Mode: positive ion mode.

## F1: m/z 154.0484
mass 90.039 | abundance 468 / mass 80.049 | abundance 154 | assignment C5H6N+ (C2H2O3 lost) / mass 76.017 | abundance 314 / mass 74.015 | abundance 220 / mass 64.029 | abundance 303 / mass 63.023 | abundance 657 | assignment C5H3+ (C2H5NO3 lost) / mass 62.013 | abundance 447 / mass 61.006 | abundance 137 / mass 54.031 | abundance 124 / mass 53.038 | abundance 999 | assignment C4H5+ (C3H3NO3 lost) / mass 52.030 | abundance 80 / mass 52.018 | abundance 177 | assignment C3H2N+ (C4H6O3 lost) / mass 51.022 | abundance 462 | assignment C4H3+ (C3H5NO3 lost)
Identity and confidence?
Ion C7H8NO3+, likely [M+H]+ of C7H7NO3; structure open. Class: Benzene and substituted derivatives. Confidence 0.92. It comes off at 66 s.
Candidates for C7H7NO3 [M+H]+, with the chance of each: 5-Aminosalicylic acid, Nc1ccc(O)c(C(=O)O)c1 (0.30) | 3-amino-4-hydroxybenzoic acid, Nc1cc(C(=O)O)ccc1O (0.12) | 3-Hydroxyanthranilic acid, Nc1c(O)cccc1C(=O)O (0.07) | 4-Amino-3-hydroxybenzoic acid, Nc1ccc(C(=O)O)cc1O (0.04) | 3-aminosalicylic acid, Nc1cccc(C(=O)O)c1O (0.03) | other (0.44)

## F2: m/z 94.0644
mass 74.013 | abundance 39 / mass 65.024 | abundance 194 / mass 63.022 | abundance 123 | assignment C5H3+ (CH5N lost) / mass 62.012 | abundance 115 / mass 61.002 | abundance 49 / mass 53.998 | abundance 38 / mass 53.019 | abundance 28 / mass 52.023 | abundance 78 / mass 51.022 | abundance 299 | assignment C4H3+ (C2H5N lost) / mass 50.015 | abundance 999
Identity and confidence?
Ion formula C6H8N+; adduct and structure open. Confidence 0.99. It comes off at 69 s.

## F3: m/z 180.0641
mass 152.059 | abundance 63 / mass 140.044 | abundance 125 / mass 139.056 | abundance 47 / mass 93.053 | abundance 229 / mass 78.039 | abundance 70 / mass 77.038 | abundance 667 | assignment C6H5+ (C3H5NO3 lost) / mass 67.041 | abundance 25 / mass 66.047 | abundance 275 / mass 65.037 | abundance 962 / mass 56.046 | abundance 134 / mass 55.931 | abundance 92 / mass 54.034 | abundance 38 / mass 52.026 | abundance 283 / mass 51.022 | abundance 999 | assignment C4H3+ (C5H7NO3 lost)
Identity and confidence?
Ion formula C9H10NO3+; adduct and structure open. Confidence 0.99. It comes off at 69 s.

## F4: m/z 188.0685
mass 142.059 | abundance 130 / mass 141.055 | abundance 115 / mass 117.052 | abundance 95 / mass 115.052 | abundance 978 / mass 101.037 | abundance 63 | assignment C8H5+ (C3H5NO2 lost) / mass 96.919 | abundance 96 / mass 91.052 | abundance 326 / mass 90.044 | abundance 190 / mass 89.037 | abundance 999 | assignment C7H5+ (C4H5NO2 lost) / mass 88.029 | abundance 200 / mass 78.042 | abundance 125 / mass 77.038 | abundance 244 | assignment C6H5+ (C5H5NO2 lost) / mass 65.038 | abundance 568 | assignment C5H5+ (C6H5NO2 lost) / mass 63.023 | abundance 959 | assignment C5H3+ (C6H7NO2 lost) / mass 62.013 | abundance 94 / mass 61.006 | abundance 86 / mass 51.021 | abundance 200 | assignment C4H3+ (C7H7NO2 lost) / mass 50.015 | abundance 152
Best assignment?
Ion formula C11H10NO2+; adduct and structure open. Confidence 1.00. It comes off at 79 s.

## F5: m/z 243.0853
mass 117.053 | abundance 81 / mass 116.049 | abundance 182 | assignment C8H6N+ (C4H5N3O2 lost) / mass 104.049 | abundance 50 | assignment C7H6N+ (C5H5N3O2 lost) / mass 103.054 | abundance 168 | assignment C8H7+ (C4H4N4O2 lost) / mass 102.040 | abundance 77 / mass 92.057 | abundance 55 / mass 91.055 | abundance 106 | assignment C7H7+ (C5H4N4O2 lost) / mass 90.044 | abundance 56 / mass 89.040 | abundance 112 | assignment C7H5+ (C5H6N4O2 lost) / mass 81.071 | abundance 50 / mass 78.040 | abundance 130 / mass 77.038 | abundance 999 | assignment C6H5+ (C6H6N4O2 lost) / mass 75.021 | abundance 44 / mass 74.012 | abundance 107 / mass 70.070 | abundance 40 / mass 65.038 | abundance 107 | assignment C5H5+ (C7H6N4O2 lost) / mass 63.021 | abundance 100 / mass 51.021 | abundance 98 | assignment C4H3+ (C8H8N4O2 lost)
Which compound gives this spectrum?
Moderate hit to lumichrome, Cc1cc2nc3nc(O)nc(O)c3nc2cc1C; C12H10N4O2 as [M+H]+. The formula is firmer than the structure. It comes off at 82 s.

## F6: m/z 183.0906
mass 152.048 | abundance 180 | assignment C11H6N+ (CH5N lost) / mass 140.049 | abundance 240 | assignment C10H6N+ (C2H5N lost) / mass 139.052 | abundance 216 / mass 128.057 | abundance 205 / mass 127.053 | abundance 336 | assignment C10H7+ (C2H4N2 lost) / mass 115.056 | abundance 290 / mass 113.036 | abundance 240 / mass 101.037 | abundance 307 / mass 89.037 | abundance 512 | assignment C7H5+ (C5H6N2 lost) / mass 88.030 | abundance 193 / mass 87.020 | abundance 202 / mass 80.049 | abundance 235 | assignment C5H6N+ (C7H5N lost) / mass 77.037 | abundance 999 | assignment C6H5+ (C6H6N2 lost) / mass 75.022 | abundance 269 / mass 64.028 | abundance 303 / mass 63.022 | abundance 507 | assignment C5H3+ (C7H8N2 lost) / mass 54.037 | abundance 170 / mass 51.022 | abundance 578 | assignment C4H3+ (C8H8N2 lost)
What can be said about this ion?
Ion C12H11N2+, likely [M+H]+ of C12H10N2; structure open. Confidence 0.96. It comes off at 105 s.
Candidates for C12H10N2 [M+H]+, with the chance of each: 5,10-dihydrophenazine, c1ccc2c(c1)Nc1ccccc1N2 (0.07) | 9H-carbazol-3-amine, Nc1ccc2[nH]c3ccccc3c2c1 (0.05) | other (0.88)

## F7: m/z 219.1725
mass 129.066 | abundance 227 / mass 128.061 | abundance 418 / mass 117.069 | abundance 313 | assignment C9H9+ (C6H14O lost) / mass 115.052 | abundance 412 / mass 105.069 | abundance 208 | assignment C8H9+ (C7H14O lost) / mass 103.053 | abundance 284 | assignment C8H7+ (C7H16O lost) / mass 93.062 | abundance 197 / mass 91.054 | abundance 770 | assignment C7H7+ (C8H16O lost) / mass 84.045 | abundance 165 / mass 81.068 | abundance 271 / mass 79.053 | abundance 267 | assignment C6H7+ (C9H16O lost) / mass 78.042 | abundance 399 / mass 77.039 | abundance 999 | assignment C6H5+ (C9H18O lost) / mass 68.057 | abundance 191 / mass 67.053 | abundance 333 | assignment C5H7+ (C10H16O lost) / mass 65.037 | abundance 825 | assignment C5H5+ (C10H18O lost) / mass 53.038 | abundance 849 | assignment C4H5+ (C11H18O lost) / mass 51.022 | abundance 382 | assignment C4H3+ (C11H20O lost)
What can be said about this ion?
Ion formula C15H23O+; adduct and structure open. Confidence 0.99. It comes off at 109 s.

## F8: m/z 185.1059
mass 140.048 | abundance 263 | assignment C10H6N+ (C2H7N lost) / mass 139.053 | abundance 338 | assignment C11H7+ (CH6N2 lost) / mass 115.052 | abundance 212 / mass 113.035 | abundance 170 / mass 107.059 | abundance 210 | assignment C6H7N2+ (C6H6 lost) / mass 102.028 | abundance 162 / mass 92.048 | abundance 170 | assignment C6H6N+ (C6H7N lost) / mass 89.037 | abundance 445 | assignment C7H5+ (C5H8N2 lost) / mass 81.056 | abundance 345 / mass 80.049 | abundance 999 | assignment C5H6N+ (C7H7N lost) / mass 77.037 | abundance 236 | assignment C6H5+ (C6H8N2 lost) / mass 66.046 | abundance 362 / mass 65.039 | abundance 666 | assignment C5H5+ (C7H8N2 lost) / mass 63.022 | abundance 155 | assignment C5H3+ (C7H10N2 lost) / mass 54.042 | abundance 159 / mass 54.034 | abundance 264 | assignment C3H4N+ (C9H9N lost) / mass 53.038 | abundance 478 | assignment C4H5+ (C8H8N2 lost) / mass 51.022 | abundance 604 | assignment C4H3+ (C8H10N2 lost)
Annotation?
Ion C12H13N2+, likely [M+H]+ of C12H12N2; structure open. Confidence 0.98. It comes off at 112 s.

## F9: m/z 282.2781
mass 277.109 | abundance 35 / mass 91.055 | abundance 253 | assignment C7H7+ (C11H29NO lost) / mass 84.081 | abundance 117 | assignment C5H10N+ (C13H26O lost) / mass 79.053 | abundance 84 | assignment C6H7+ / mass 77.038 | abundance 301 | assignment C6H5+ / mass 70.063 | abundance 58 | assignment C4H8N+ / mass 69.069 | abundance 159 | assignment C5H9+ / mass 68.056 | abundance 78 / mass 67.052 | abundance 166 / mass 60.080 | abundance 86 | assignment C3H10N+ / mass 60.042 | abundance 103 / mass 59.038 | abundance 75 / mass 58.073 | abundance 88 / mass 57.070 | abundance 379 | assignment C4H9+ / mass 56.055 | abundance 97 / mass 55.054 | abundance 999 | assignment C4H7+ / mass 55.018 | abundance 237 | assignment C3H3O+ / mass 53.038 | abundance 133 | assignment C4H5+
What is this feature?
Ion C18H36NO+, likely [M+H]+ of C18H35NO; structure open. Class: Fatty Acyls. Confidence 0.94. It comes off at 183 s.

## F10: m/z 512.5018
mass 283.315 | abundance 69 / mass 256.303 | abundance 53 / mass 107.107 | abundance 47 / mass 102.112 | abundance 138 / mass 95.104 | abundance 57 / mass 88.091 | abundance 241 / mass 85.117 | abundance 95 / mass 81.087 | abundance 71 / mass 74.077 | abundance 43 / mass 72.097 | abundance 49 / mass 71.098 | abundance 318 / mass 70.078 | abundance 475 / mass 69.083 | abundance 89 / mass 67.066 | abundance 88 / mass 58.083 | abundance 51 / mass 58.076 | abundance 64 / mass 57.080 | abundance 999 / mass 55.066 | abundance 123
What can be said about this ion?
Not annotated. It comes off at 187 s.

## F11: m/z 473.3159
mass 250.068 | abundance 22 / mass 249.065 | abundance 169 | assignment C13H14O3P+ / mass 232.055 | abundance 21 / mass 219.087 | abundance 22 / mass 173.035 | abundance 122 | assignment C7H10O3P+ / mass 155.025 | abundance 297 / mass 147.114 | abundance 81 / mass 119.084 | abundance 33 / mass 117.071 | abundance 46 | assignment C9H9+ / mass 91.054 | abundance 102 | assignment C7H7+ / mass 78.044 | abundance 26 / mass 77.038 | abundance 236 | assignment C6H5+ / mass 58.074 | abundance 27 / mass 57.069 | abundance 999 | assignment C4H9+
Best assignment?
Ion formula C29H46O3P+; adduct and structure open. Class: Benzene and substituted derivatives. Confidence 0.98. It comes off at 189 s.

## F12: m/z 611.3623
mass 388.114 | abundance 88 / mass 387.110 | abundance 208 | assignment C24H20O3P+ / mass 349.140 | abundance 23 / mass 311.079 | abundance 54 | assignment C18H16O3P+ / mass 294.070 | abundance 86 / mass 293.070 | abundance 514 / mass 233.034 | abundance 38 / mass 230.105 | abundance 30 / mass 217.036 | abundance 57 / mass 216.028 | abundance 27 / mass 215.021 | abundance 43 / mass 147.114 | abundance 44 / mass 133.098 | abundance 25 / mass 105.070 | abundance 107 | assignment C8H9+ / mass 77.039 | abundance 88 | assignment C6H5+ / mass 69.070 | abundance 30 / mass 58.073 | abundance 42 / mass 57.069 | abundance 999 | assignment C4H9+
What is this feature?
Ion C40H52O3P+, likely [M+H]+ of C40H51O3P; structure open. Class: Benzene and substituted derivatives. Confidence 0.97. It comes off at 200 s.
Candidates for C40H51O3P [M+H]+, with the chance of each: CC(C)(C)c1ccc(OP(=O)(Oc2ccc(C(C)(C)C)cc2C(C)(C)C)c2ccc(-c3ccccc3)cc2)c(C(C)(C)C)c1 (0.07) | CC(C)(C)c1ccc(OP(Oc2ccccc2-c2ccccc2)Oc2ccc(C(C)(C)C)cc2C(C)(C)C)c(C(C)(C)C)c1 (in silico) (0.05) | CC(C)(C)c1ccc(OP(Oc2ccc(-c3ccccc3)cc2)Oc2ccc(C(C)(C)C)cc2C(C)(C)C)c(C(C)(C)C)c1 (in silico) (0.03) | other (0.85)

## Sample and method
Organism or sample type: Antarctic bacteria
Acquired on: Agilent QTOF
Medium: ISP4
Treatment: sodium nitroprusside (SNP)
Data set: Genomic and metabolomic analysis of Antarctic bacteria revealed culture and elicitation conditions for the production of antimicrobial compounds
